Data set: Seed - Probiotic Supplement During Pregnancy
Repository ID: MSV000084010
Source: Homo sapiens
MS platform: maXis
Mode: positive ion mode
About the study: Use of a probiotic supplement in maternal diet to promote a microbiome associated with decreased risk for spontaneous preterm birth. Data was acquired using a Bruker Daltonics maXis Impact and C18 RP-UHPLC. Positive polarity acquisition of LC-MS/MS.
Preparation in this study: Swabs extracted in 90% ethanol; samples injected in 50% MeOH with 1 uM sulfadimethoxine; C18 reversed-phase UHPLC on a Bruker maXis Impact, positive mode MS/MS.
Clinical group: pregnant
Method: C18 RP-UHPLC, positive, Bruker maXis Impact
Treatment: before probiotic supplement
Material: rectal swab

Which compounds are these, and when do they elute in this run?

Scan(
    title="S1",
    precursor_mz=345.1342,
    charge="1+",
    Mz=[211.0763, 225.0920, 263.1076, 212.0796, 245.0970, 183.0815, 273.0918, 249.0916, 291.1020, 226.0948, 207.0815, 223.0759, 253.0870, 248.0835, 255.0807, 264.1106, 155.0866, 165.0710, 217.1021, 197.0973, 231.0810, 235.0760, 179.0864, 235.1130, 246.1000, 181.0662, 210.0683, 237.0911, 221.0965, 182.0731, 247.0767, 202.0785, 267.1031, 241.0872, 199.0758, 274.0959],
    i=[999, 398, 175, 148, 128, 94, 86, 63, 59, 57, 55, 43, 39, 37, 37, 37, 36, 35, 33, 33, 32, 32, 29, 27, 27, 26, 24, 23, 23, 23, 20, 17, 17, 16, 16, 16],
    label=["C14H11O2+", "C15H13O2+", "C18H15O2+ (CH6O4 lost)", "", "C18H13O+", "C13H11O+", "C19H13O2+ (H8O4 lost)", "C17H13O2+ (C2H8O4 lost)", "C19H15O3+ (3 H2O lost)", "", "C15H11O+", "C15H11O2+", "", "", "", "", "", "", "", "", "", "", "", "", "", "", "", "", "", "", "", "", "", "", "", ""]
)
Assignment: C19H21O6+; most likely C19H20O6 as [M+H]+. No structure assigned. Estimated probability 0.95. Retention time: 3.11 min.
Possible structures for C19H20O6 [M+H]+ (probability): carpinontriol B, O=C1CCc2ccc(O)c(c2)-c2cc(ccc2O)CC(O)C(O)C1O: 0.13 | Carpinontriol A, O=C1CC(O)C(O)Cc2ccc(O)c(c2)-c2cc(ccc2O)CC1O: 0.11 | O=C1CC(O)Cc2ccc(O)c(c2)-c2cc(ccc2O)CC(O)C1O: 0.04 | none of these: 0.72

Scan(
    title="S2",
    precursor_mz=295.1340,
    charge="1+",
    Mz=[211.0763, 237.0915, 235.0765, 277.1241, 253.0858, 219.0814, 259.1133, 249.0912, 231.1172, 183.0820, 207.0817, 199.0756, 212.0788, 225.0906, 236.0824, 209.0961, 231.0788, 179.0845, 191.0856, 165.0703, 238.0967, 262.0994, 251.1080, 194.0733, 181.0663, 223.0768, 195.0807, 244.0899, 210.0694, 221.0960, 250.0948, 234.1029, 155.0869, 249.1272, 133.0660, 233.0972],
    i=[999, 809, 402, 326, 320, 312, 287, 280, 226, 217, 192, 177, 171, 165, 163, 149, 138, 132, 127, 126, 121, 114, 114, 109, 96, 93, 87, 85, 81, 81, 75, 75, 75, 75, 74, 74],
    label=["C14H11O2+ (C5H8O lost)", "C16H13O2+ (C3H6O lost)", "C16H11O2+ (C3H8O lost)", "C19H17O2+ (H2O lost)", "C16H13O3+ (C3H6 lost)", "C16H11O+ (C3H8O2 lost)", "C19H15O+ (2 H2O lost)", "C17H13O2+ (C2H6O lost)", "C18H15+ (CH2O2 + H2O lost)", "C13H11O+", "C15H11O+ (C4H8O2 lost)", "C13H11O2+ (C6H8O lost)", "", "C15H13O2+ (C4H6O lost)", "", "C15H13O+ (C4H6O2 lost)", "C17H11O+ (C2H8O2 lost)", "C14H11+", "C15H11+", "C13H9+", "", "", "C17H15O2+ (C2H4O lost)", "", "C13H9O+", "C15H11O2+ (C4H8O lost)", "C14H11O+", "", "", "C16H13O+ (C3H6O2 lost)", "", "", "C12H11+", "C18H17O+ (CH2O2 lost)", "C9H9O+", "C17H13O+ (C2H6O2 lost)"]
)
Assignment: Composition C19H19O3+; not identified further. Estimated probability 1.00. Retention time: 3.32 min.

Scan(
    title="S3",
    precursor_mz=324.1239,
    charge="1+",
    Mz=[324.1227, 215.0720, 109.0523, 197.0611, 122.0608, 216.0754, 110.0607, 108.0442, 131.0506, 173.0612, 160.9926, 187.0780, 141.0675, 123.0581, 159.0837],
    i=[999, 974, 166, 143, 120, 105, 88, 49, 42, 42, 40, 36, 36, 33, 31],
    label=["precursor", "C13H11O3+", "", "C13H9O2+", "C7H8NO+", "", "C6H8NO+", "C6H6NO+", "C9H7O+", "C11H9O2+", "", "", "", "", ""]
)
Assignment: Composition C19H18NO4+; not identified further. Estimated probability 0.95. Retention time: 2.67 min.

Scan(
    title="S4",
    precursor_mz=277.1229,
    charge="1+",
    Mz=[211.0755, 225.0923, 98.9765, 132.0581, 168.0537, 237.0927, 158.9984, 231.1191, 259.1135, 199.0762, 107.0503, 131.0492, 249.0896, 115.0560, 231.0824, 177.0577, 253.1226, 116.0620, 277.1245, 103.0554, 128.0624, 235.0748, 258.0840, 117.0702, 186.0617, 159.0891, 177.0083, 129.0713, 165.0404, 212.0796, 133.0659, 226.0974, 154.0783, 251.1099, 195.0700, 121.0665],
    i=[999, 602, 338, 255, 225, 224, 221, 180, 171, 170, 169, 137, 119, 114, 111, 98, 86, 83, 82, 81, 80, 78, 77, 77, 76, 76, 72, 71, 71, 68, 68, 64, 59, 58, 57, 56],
    label=["C14H11O2+ (C5H6 lost)", "C15H13O2+ (C4H4 lost)", "", "", "", "C16H13O2+ (C3H4 lost)", "", "C18H15+ (CH2O2 lost)", "C19H15O+ (H2O lost)", "C13H11O2+ (C6H6 lost)", "C7H7O+", "C9H7O+", "C17H13O2+ (C2H4 lost)", "C9H7+", "C17H11O+ (C2H6O lost)", "", "", "", "precursor", "C8H7+", "", "C16H11O2+ (C3H6 lost)", "", "C9H9+", "", "", "", "C10H9+", "", "", "C9H9O+", "", "", "C17H15O2+ (C2H2 lost)", "", "C8H9O+"]
)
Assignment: Composition C19H17O2+; not identified further. Estimated probability 1.00. Retention time: 3.35 min.

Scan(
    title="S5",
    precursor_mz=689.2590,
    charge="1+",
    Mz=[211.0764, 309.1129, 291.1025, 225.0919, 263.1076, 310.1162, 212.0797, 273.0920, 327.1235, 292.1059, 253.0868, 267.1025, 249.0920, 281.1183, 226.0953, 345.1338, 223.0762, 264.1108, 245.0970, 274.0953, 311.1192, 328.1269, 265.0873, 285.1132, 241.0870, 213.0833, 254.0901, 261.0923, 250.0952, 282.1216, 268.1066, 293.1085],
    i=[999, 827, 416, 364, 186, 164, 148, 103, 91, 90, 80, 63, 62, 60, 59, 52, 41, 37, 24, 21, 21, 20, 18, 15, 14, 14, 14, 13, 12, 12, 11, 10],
    label=["C14H11O2+", "C19H17O4+", "C19H15O3+", "C15H13O2+", "C18H15O2+", "", "", "C19H13O2+", "C19H19O5+", "", "C16H13O3+", "C17H15O3+", "C17H13O2+", "C18H17O3+", "", "C19H21O6+", "C15H11O2+", "", "", "", "", "", "", "", "", "", "", "", "", "", "", ""]
)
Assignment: Composition C38H41O12+; not identified further. Estimated probability 0.95. Retention time: 3.10 min.
Possible structures for C19H20O6 [2M+H]+ (probability): carpinontriol B, O=C1CCc2ccc(O)c(c2)-c2cc(ccc2O)CC(O)C(O)C1O: 0.27 | Carpinontriol A, O=C1CC(O)C(O)Cc2ccc(O)c(c2)-c2cc(ccc2O)CC1O: 0.15 | O=C1CC(O)Cc2ccc(O)c(c2)-c2cc(ccc2O)CC(O)C1O: 0.04 | none of these: 0.54

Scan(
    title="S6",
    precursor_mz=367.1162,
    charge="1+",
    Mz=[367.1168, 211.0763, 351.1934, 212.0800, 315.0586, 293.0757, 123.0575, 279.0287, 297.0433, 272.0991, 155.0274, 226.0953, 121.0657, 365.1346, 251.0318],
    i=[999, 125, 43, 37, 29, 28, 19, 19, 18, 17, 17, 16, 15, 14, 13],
    label=["precursor", "C14H11O2+", "", "", "", "C16H14NaO4+ (C3H6O2 lost)", "", "C14H8NaO5+ (C5H12O lost)", "", "", "", "", "C8H9O+", "", "C13H8NaO4+"]
)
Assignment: C19H20NaO6+; most likely C19H20O6 as [M+Na]+. No structure assigned. This ion alone may not settle the call. Estimated probability 0.91. Retention time: 3.11 min.
